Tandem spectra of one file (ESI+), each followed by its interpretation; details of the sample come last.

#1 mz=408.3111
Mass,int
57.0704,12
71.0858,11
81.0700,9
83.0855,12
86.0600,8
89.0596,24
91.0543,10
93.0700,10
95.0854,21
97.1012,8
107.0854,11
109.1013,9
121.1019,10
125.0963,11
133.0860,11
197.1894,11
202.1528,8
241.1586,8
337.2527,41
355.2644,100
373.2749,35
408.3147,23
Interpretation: C24H42NO4+; most likely C24H38O4 as [M+NH4]+. No structure assigned. Estimated probability 0.94. It comes off at 4.0 min.
Peak formulas, by exact mass: 57.0704 C4H9+ | 71.0858 C5H11+ | 81.0700 C6H9+ | 83.0855 C6H11+ | 91.0543 C7H7+ | 93.0700 C7H9+ | 95.0854 C7H11+ | 97.1012 C7H13+ | 107.0854 C8H11+ | 109.1013 C8H13+ | 121.1019 C9H13+ | 125.0963 C8H13O+ | 197.1894 C13H25O+ | 337.2527 C24H33O+ (H9NO3 lost) | 355.2644 C24H35O2+ (2 H2O + NH3 lost) | 373.2749 C24H37O3+ (H2O + NH3 lost) | 408.3147 C24H42NO4+ precursor
Structure candidates for C24H38O4 [M+NH4]+, most likely first: 9-[2-(8-carboxyoctyl)phenyl]nonanoic acid, O=C(O)CCCCCCCCc1ccccc1CCCCCCCCC(=O)O (0.08) | Apocholic acid, CC(CCC(=O)O)C1CCC2=C3CCC4CC(O)CCC4(C)C3CC(O)C21C (0.05) | 7alpha-hydroxy-3-oxo-5beta-cholan-24-oate, CC(CCC(=O)O)C1CCC2C3C(O)CC4CC(=O)CCC4(C)C3CCC12C (0.04) | none of these (0.83)

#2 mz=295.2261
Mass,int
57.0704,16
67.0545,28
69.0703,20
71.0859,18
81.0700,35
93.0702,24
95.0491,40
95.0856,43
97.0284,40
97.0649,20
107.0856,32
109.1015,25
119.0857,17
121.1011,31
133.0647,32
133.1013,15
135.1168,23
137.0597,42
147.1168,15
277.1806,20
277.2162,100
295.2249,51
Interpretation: [M+H]+ of C18H30O3. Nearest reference: FA 18:3;O; the fit is partial. It comes off at 4.0 min.
Peak formulas, by exact mass: 57.0704 C4H9+ | 67.0545 C5H7+ | 69.0703 C5H9+ | 71.0859 C5H11+ | 81.0700 C6H9+ | 93.0702 C7H9+ | 95.0491 C6H7O+ | 95.0856 C7H11+ | 97.0649 C6H9O+ | 107.0856 C8H11+ | 109.1015 C8H13+ | 119.0857 C9H11+ | 121.1011 C9H13+ | 133.1013 C10H13+ | 135.1168 C10H15+ | 147.1168 C11H15+ | 277.2162 C18H29O2+ (H2O lost) | 295.2249 C18H31O3+ precursor

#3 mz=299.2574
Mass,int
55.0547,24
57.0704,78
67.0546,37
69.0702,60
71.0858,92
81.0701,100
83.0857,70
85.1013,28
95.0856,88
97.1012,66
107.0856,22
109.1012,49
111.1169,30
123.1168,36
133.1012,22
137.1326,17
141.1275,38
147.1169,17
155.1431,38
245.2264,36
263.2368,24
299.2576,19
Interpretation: Composition C18H35O3+; not identified further. Estimated probability 1.00. It comes off at 4.1 min.
Peak formulas, by exact mass: 55.0547 C4H7+ | 57.0704 C4H9+ | 67.0546 C5H7+ | 69.0702 C5H9+ | 71.0858 C5H11+ | 81.0701 C6H9+ | 83.0857 C6H11+ | 85.1013 C6H13+ | 95.0856 C7H11+ | 97.1012 C7H13+ | 107.0856 C8H11+ | 109.1012 C8H13+ | 111.1169 C8H15+ | 123.1168 C9H15+ | 133.1012 C10H13+ | 137.1326 C10H17+ | 141.1275 C9H17O+ | 147.1169 C11H15+ | 155.1431 C10H19O+ | 245.2264 C18H29+ (3 H2O lost) | 263.2368 C18H31O+ (2 H2O lost) | 299.2576 C18H35O3+ precursor

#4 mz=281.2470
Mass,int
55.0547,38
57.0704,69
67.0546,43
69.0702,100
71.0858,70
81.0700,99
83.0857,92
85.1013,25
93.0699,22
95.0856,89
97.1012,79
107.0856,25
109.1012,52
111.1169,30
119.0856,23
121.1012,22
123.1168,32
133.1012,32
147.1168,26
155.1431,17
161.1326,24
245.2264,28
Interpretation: Composition C18H33O2+; not identified further. Estimated probability 1.00. It comes off at 4.1 min.
Peak formulas, by exact mass: 55.0547 C4H7+ | 57.0704 C4H9+ | 67.0546 C5H7+ | 69.0702 C5H9+ | 71.0858 C5H11+ | 81.0700 C6H9+ | 83.0857 C6H11+ | 85.1013 C6H13+ | 93.0699 C7H9+ | 95.0856 C7H11+ | 97.1012 C7H13+ | 107.0856 C8H11+ | 109.1012 C8H13+ | 111.1169 C8H15+ | 119.0856 C9H11+ | 121.1012 C9H13+ | 123.1168 C9H15+ | 133.1012 C10H13+ | 147.1168 C11H15+ | 155.1431 C10H19O+ | 245.2264 C18H29+ (2 H2O lost)

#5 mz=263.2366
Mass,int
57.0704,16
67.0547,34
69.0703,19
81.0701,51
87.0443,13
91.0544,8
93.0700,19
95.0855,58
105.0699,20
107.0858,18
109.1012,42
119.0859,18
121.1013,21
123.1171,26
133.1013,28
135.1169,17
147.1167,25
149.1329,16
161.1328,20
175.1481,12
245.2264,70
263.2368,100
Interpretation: Composition C18H31O+; not identified further. Estimated probability 1.00. It comes off at 4.1 min.
Peak formulas, by exact mass: 57.0704 C4H9+ | 67.0547 C5H7+ | 69.0703 C5H9+ | 81.0701 C6H9+ | 91.0544 C7H7+ | 93.0700 C7H9+ | 95.0855 C7H11+ | 105.0699 C8H9+ | 107.0858 C8H11+ | 109.1012 C8H13+ | 119.0859 C9H11+ | 121.1013 C9H13+ | 123.1171 C9H15+ | 133.1013 C10H13+ | 135.1169 C10H15+ | 147.1167 C11H15+ | 149.1329 C11H17+ | 161.1328 C12H17+ | 175.1481 C13H19+ (C5H12O lost) | 245.2264 C18H29+ (H2O lost) | 263.2368 C18H31O+ precursor

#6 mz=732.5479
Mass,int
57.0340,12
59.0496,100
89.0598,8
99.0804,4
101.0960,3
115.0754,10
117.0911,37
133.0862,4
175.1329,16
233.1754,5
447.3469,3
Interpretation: Best structure, with high confidence: PPG (12), CC(O)COC(C)COC(C)COC(C)COC(C)COC(C)COC(C)COC(C)COC(C)COC(C)COC(C)COC(C)CO (C36H74O13, [M+NH4]+). Estimated probability 0.95. It comes off at 4.2 min.
Peak formulas, by exact mass: 57.0340 C3H5O+ | 59.0496 C3H7O+ | 89.0598 C4H9O2+ (*COC(C)CO) | 115.0754 C6H11O2+ | 117.0911 C6H13O2+ | 175.1329 C9H19O3+ | 233.1754 C12H25O4+
Structure candidates for C36H74O13 [M+NH4]+, most likely first: PPG (12), CC(O)COC(C)COC(C)COC(C)COC(C)COC(C)COC(C)COC(C)COC(C)COC(C)COC(C)COC(C)CO (0.95) | none of these (0.05)

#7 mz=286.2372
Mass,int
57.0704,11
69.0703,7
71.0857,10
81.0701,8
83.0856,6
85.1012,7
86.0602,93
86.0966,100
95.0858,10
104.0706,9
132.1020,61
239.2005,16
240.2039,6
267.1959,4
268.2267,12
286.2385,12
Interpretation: C16H32NO3+; most likely C16H31NO3 as [M+H]+. No structure assigned. Class: Carboxylic acids and derivatives. Estimated probability 0.94. It comes off at 4.2 min.
Peak formulas, by exact mass: 57.0704 C4H9+ | 69.0703 C5H9+ | 71.0857 C5H11+ | 81.0701 C6H9+ | 83.0856 C6H11+ | 85.1012 C6H13+ | 86.0602 C4H8NO+ | 86.0966 C5H12N+ | 95.0858 C7H11+ | 104.0706 C4H10NO2+ | 132.1020 C6H14NO2+ | 239.2005 C15H27O2+ (CH5NO lost) | 268.2267 C16H30NO2+ (H2O lost) | 286.2385 C16H32NO3+ precursor
Structure candidates for C16H31NO3 [M+H]+, most likely first: Leu-C10:0, CCCCCCCCCC(=O)NC(CC(C)C)C(=O)O (0.24) | 2-(decanoylamino)hexanoic acid, CCCCCCCCCC(=O)NC(CCCC)C(=O)O (0.03) | none of these (0.73)

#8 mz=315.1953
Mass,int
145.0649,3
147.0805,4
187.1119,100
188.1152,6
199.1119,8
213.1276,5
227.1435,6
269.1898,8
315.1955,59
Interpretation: Putatively 1,4a-dimethyl-9-oxo-7-propan-2-yl-3,4,10,10a-tetrahydro-2H-phenanthrene-1-carboxylic acid (C20H26O3, [M+H]+): CC(C)c1ccc2c(c1)C(=O)CC1C(C)(C(=O)O)CCCC21C. It comes off at 4.2 min.
Peak formulas, by exact mass: 145.0649 C10H9O+ | 147.0805 C10H11O+ | 187.1119 C13H15O+ | 199.1119 C14H15O+ | 213.1276 C15H17O+ | 227.1435 C16H19O+ (C4H8O2 lost) | 269.1898 C19H25O+ (CH2O2 lost) | 315.1955 C20H27O3+ precursor

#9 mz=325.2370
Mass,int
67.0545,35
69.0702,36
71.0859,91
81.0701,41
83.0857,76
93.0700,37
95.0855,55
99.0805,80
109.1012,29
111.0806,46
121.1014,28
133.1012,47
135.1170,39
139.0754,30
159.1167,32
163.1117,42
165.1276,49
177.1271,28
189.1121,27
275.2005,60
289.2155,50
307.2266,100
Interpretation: C19H33O4+; most likely C19H32O4 as [M+H]+. No structure assigned. Estimated probability 0.94. It comes off at 4.2 min.
Peak formulas, by exact mass: 67.0545 C5H7+ | 69.0702 C5H9+ | 71.0859 C5H11+ | 81.0701 C6H9+ | 83.0857 C6H11+ | 93.0700 C7H9+ | 95.0855 C7H11+ | 99.0805 C6H11O+ | 109.1012 C8H13+ | 111.0806 C7H11O+ | 121.1014 C9H13+ | 133.1012 C10H13+ | 135.1170 C10H15+ | 139.0754 C8H11O2+ | 159.1167 C12H15+ | 163.1117 C11H15O+ | 165.1276 C11H17O+ | 177.1271 C12H17O+ | 189.1121 C9H17O4+ | 275.2005 C18H27O2+ (CH6O2 lost) | 289.2155 C19H29O2+ (2 H2O lost) | 307.2266 C19H31O3+ (H2O lost)

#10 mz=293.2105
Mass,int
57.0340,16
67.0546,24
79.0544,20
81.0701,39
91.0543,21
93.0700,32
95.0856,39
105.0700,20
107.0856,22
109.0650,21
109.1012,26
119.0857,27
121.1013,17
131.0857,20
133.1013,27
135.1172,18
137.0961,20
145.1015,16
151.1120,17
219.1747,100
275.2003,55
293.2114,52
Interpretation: Composition C18H29O3+; not identified further. Estimated probability 1.00. It comes off at 4.3 min.
Peak formulas, by exact mass: 57.0340 C3H5O+ | 67.0546 C5H7+ | 79.0544 C6H7+ | 81.0701 C6H9+ | 91.0543 C7H7+ | 93.0700 C7H9+ | 95.0856 C7H11+ | 105.0700 C8H9+ | 107.0856 C8H11+ | 109.0650 C7H9O+ | 109.1012 C8H13+ | 119.0857 C9H11+ | 121.1013 C9H13+ | 131.0857 C10H11+ | 133.1013 C10H13+ | 135.1172 C10H15+ | 137.0961 C9H13O+ | 145.1015 C11H13+ | 151.1120 C10H15O+ | 219.1747 C15H23O+ (C3H6O2 lost) | 275.2003 C18H27O2+ (H2O lost) | 293.2114 C18H29O3+ precursor

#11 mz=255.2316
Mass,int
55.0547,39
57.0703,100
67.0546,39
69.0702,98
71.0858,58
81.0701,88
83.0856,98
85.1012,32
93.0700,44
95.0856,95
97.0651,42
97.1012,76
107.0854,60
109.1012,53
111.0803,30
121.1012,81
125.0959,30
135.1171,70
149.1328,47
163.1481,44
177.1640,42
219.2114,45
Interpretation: Composition C16H31O2+; not identified further. Class: Fatty Acyls. Estimated probability 1.00. It comes off at 4.3 min.
Peak formulas, by exact mass: 55.0547 C4H7+ | 57.0703 C4H9+ | 67.0546 C5H7+ | 69.0702 C5H9+ | 71.0858 C5H11+ | 81.0701 C6H9+ | 83.0856 C6H11+ | 85.1012 C6H13+ | 93.0700 C7H9+ | 95.0856 C7H11+ | 97.0651 C6H9O+ | 97.1012 C7H13+ | 107.0854 C8H11+ | 109.1012 C8H13+ | 111.0803 C7H11O+ | 121.1012 C9H13+ | 125.0959 C8H13O+ | 135.1171 C10H15+ | 177.1640 C13H21+ (C3H10O2 lost) | 219.2114 C16H27+ (2 H2O lost)

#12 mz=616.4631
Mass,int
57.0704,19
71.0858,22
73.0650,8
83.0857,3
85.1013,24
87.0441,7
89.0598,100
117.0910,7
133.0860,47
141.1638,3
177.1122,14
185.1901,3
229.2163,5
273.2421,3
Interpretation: Level 3: related to the [M+NH4]+ ion of Polidocanol, CCCCCCCCCCCCOCCOCCOCCOCCOCCOCCOCCOCCOCCO, with +O (+15.9949 Da). Ion C30H66NO11+, neutral C30H62O11. Probably an extra oxygen (hydroxylated or oxidized form); the site is not known. It comes off at 4.3 min.
Peak formulas, by exact mass: 57.0704 C4H9+ | 71.0858 C5H11+ | 73.0650 C4H9O+ | 83.0857 C6H11+ | 85.1013 C6H13+ | 87.0441 C4H7O2+ | 89.0598 C4H9O2+ | 117.0910 C6H13O2+ | 133.0860 C6H13O3+ | 177.1122 C8H17O4+ | 185.1901 C12H25O+ | 229.2163 C14H29O2+ | 273.2421 C16H33O3+

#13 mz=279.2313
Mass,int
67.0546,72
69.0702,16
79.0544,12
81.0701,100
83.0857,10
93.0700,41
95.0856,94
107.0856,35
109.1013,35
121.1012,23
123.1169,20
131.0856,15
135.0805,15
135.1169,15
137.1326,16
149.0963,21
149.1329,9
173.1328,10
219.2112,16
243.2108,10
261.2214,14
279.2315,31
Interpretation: Composition C18H31O2+; not identified further. Estimated probability 1.00. It comes off at 4.4 min.
Peak formulas, by exact mass: 67.0546 C5H7+ | 69.0702 C5H9+ | 79.0544 C6H7+ | 81.0701 C6H9+ | 83.0857 C6H11+ | 93.0700 C7H9+ | 95.0856 C7H11+ | 107.0856 C8H11+ | 109.1013 C8H13+ | 121.1012 C9H13+ | 123.1169 C9H15+ | 131.0856 C10H11+ | 135.0805 C9H11O+ | 135.1169 C10H15+ | 137.1326 C10H17+ | 149.0963 C10H13O+ | 149.1329 C11H17+ | 219.2112 C16H27+ (C2H4O2 lost) | 243.2108 C18H27+ (2 H2O lost) | 261.2214 C18H29O+ (H2O lost) | 279.2315 C18H31O2+ precursor

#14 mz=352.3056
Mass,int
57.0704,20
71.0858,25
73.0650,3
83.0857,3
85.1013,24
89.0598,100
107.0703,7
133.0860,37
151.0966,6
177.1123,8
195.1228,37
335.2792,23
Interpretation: C18H42NO5+; most likely C18H38O5 as [M+NH4]+. No structure assigned. Estimated probability 0.96. It comes off at 4.4 min.
Peak formulas, by exact mass: 57.0704 C4H9+ | 71.0858 C5H11+ | 85.1013 C6H13+ | 107.0703 C4H11O3+ | 151.0966 C6H15O4+ | 195.1228 C8H19O5+ | 335.2792 C18H39O5+ (NH3 lost)
Structure candidates for C18H38O5 [M+NH4]+, most likely first: 2-[2-[2-(2-decoxyethoxy)ethoxy]ethoxy]ethanol, CCCCCCCCCCOCCOCCOCCOCCO (0.37) | 2-[2-[2-[2-(8-methylnonoxy)ethoxy]ethoxy]ethoxy]ethanol, CC(C)CCCCCCCOCCOCCOCCOCCO (0.05) | none of these (0.58)

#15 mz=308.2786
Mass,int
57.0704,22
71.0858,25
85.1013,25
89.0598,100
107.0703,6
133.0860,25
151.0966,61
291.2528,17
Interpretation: C16H38NO4+; most likely C16H34O4 as [M+NH4]+. No structure assigned. Estimated probability 0.98. It comes off at 4.4 min.
Peak formulas, by exact mass: 57.0704 C4H9+ | 71.0858 C5H11+ | 85.1013 C6H13+ | 107.0703 C4H11O3+ | 151.0966 C6H15O4+ | 291.2528 C16H35O4+ (NH3 lost)
Structure candidates for C16H34O4 [M+NH4]+, most likely first: 2-[2-(2-decoxyethoxy)ethoxy]ethanol, CCCCCCCCCCOCCOCCOCCO (0.49) | 2-[2-[2-(8-methylnonoxy)ethoxy]ethoxy]ethanol, CC(C)CCCCCCCOCCOCCOCCO (0.14) | 2-[2-[2-(3-methylnonoxy)ethoxy]ethoxy]ethanol, CCCCCCC(C)CCOCCOCCOCCO (0.06) | 2-[2-[2-(7-methylnonoxy)ethoxy]ethoxy]ethanol, CCC(C)CCCCCCOCCOCCOCCO (0.04) | none of these (0.27)

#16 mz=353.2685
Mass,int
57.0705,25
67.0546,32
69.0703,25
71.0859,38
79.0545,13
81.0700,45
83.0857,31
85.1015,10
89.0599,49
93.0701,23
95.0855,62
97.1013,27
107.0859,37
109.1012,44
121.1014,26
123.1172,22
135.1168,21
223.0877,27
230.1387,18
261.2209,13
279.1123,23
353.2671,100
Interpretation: Composition C21H37O4+; not identified further. Estimated probability 1.00. It comes off at 4.4 min.
Peak formulas, by exact mass: 57.0705 C4H9+ | 67.0546 C5H7+ | 69.0703 C5H9+ | 71.0859 C5H11+ | 79.0545 C6H7+ | 81.0700 C6H9+ | 83.0857 C6H11+ | 85.1015 C6H13+ | 93.0701 C7H9+ | 95.0855 C7H11+ | 97.1013 C7H13+ | 107.0859 C8H11+ | 109.1012 C8H13+ | 121.1014 C9H13+ | 123.1172 C9H15+ | 135.1168 C10H15+ | 261.2209 C18H29O+ (C3H8O3 lost) | 353.2671 C21H37O4+ precursor

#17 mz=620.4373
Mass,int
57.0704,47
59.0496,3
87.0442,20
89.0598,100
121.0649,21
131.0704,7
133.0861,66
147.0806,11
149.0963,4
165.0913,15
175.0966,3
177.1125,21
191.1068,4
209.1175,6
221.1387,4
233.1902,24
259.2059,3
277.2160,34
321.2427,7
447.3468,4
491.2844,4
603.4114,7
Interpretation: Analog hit: Nonoxynol-9 | CCCCCCCCCc1ccc(OCCOCCOCCOCCOCCOCCOCCOCCOCCO)cc1 | [M+NH4]+ | delta -14.0157 | -CH2. That gives C32H58O10 ([M+NH4]+). Most simply one CH2 fewer (demethylated form or lower homolog), position undetermined. It comes off at 4.5 min.
Peak formulas, by exact mass: 57.0704 C4H9+ | 87.0442 C4H7O2+ | 89.0598 C4H9O2+ | 121.0649 C8H9O+ | 131.0704 C6H11O3+ | 133.0861 C6H13O3+ | 147.0806 C10H11O+ | 149.0963 C10H13O+ | 165.0913 C10H13O2+ | 175.0966 C8H15O4+ | 177.1125 C8H17O4+ | 191.1068 C12H15O2+ | 209.1175 C12H17O3+ | 221.1387 C10H21O5+ | 233.1902 C16H25O+ | 259.2059 C18H27O+ | 277.2160 C18H29O2+ | 321.2427 C20H33O3+ | 491.2844 C24H43O10+ | 603.4114 C32H59O10+ (NH3 lost)

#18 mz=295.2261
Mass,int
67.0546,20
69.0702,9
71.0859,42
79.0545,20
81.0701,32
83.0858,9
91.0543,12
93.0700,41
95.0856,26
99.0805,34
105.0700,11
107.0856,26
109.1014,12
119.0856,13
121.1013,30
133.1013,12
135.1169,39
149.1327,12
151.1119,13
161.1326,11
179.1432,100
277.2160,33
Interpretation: Lipid FA 18:3;O (C18H30O3, [M+H]+), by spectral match. It comes off at 4.5 min.
Peak formulas, by exact mass: 67.0546 C5H7+ | 69.0702 C5H9+ | 71.0859 C5H11+ | 79.0545 C6H7+ | 81.0701 C6H9+ | 83.0858 C6H11+ | 91.0543 C7H7+ | 93.0700 C7H9+ | 95.0856 C7H11+ | 99.0805 C6H11O+ | 105.0700 C8H9+ | 107.0856 C8H11+ | 109.1014 C8H13+ | 119.0856 C9H11+ | 121.1013 C9H13+ | 133.1013 C10H13+ | 135.1169 C10H15+ | 149.1327 C11H17+ | 151.1119 C10H15O+ | 161.1326 C12H17+ | 179.1432 C12H19O+ | 277.2160 C18H29O2+ (H2O lost)

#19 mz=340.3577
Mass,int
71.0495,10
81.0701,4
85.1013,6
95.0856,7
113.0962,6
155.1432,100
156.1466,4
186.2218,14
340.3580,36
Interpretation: Composition C22H46NO+; not identified further. Estimated probability 1.00. It comes off at 4.5 min.
Peak formulas, by exact mass: 71.0495 C4H7O+ | 81.0701 C6H9+ | 85.1013 C6H13+ | 95.0856 C7H11+ | 113.0962 C7H13O+ | 155.1432 C10H19O+ | 186.2218 C12H28N+ | 340.3580 C22H46NO+ precursor

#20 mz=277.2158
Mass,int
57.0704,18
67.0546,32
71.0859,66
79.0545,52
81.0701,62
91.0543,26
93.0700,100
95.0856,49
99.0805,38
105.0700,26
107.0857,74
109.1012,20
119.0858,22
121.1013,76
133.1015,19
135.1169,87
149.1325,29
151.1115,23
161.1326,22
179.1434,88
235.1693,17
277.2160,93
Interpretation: Composition C18H29O2+; not identified further. Possibly formed in the source. Estimated probability 1.00. It comes off at 4.5 min.
Peak formulas, by exact mass: 57.0704 C4H9+ | 67.0546 C5H7+ | 71.0859 C5H11+ | 79.0545 C6H7+ | 81.0701 C6H9+ | 91.0543 C7H7+ | 93.0700 C7H9+ | 95.0856 C7H11+ | 99.0805 C6H11O+ | 105.0700 C8H9+ | 107.0857 C8H11+ | 109.1012 C8H13+ | 119.0858 C9H11+ | 121.1013 C9H13+ | 133.1015 C10H13+ | 135.1169 C10H15+ | 149.1325 C11H17+ | 151.1115 C10H15O+ | 161.1326 C12H17+ | 179.1434 C12H19O+ (C6H10O lost) | 235.1693 C15H23O2+ (C3H6 lost) | 277.2160 C18H29O2+ precursor

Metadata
Source given for the study: environmental samples
Instrument: Q Exactive
Preparation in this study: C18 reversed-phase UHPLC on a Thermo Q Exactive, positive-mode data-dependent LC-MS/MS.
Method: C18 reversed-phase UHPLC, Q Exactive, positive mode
Dataset: EMP 500 Metabolomics
Tags: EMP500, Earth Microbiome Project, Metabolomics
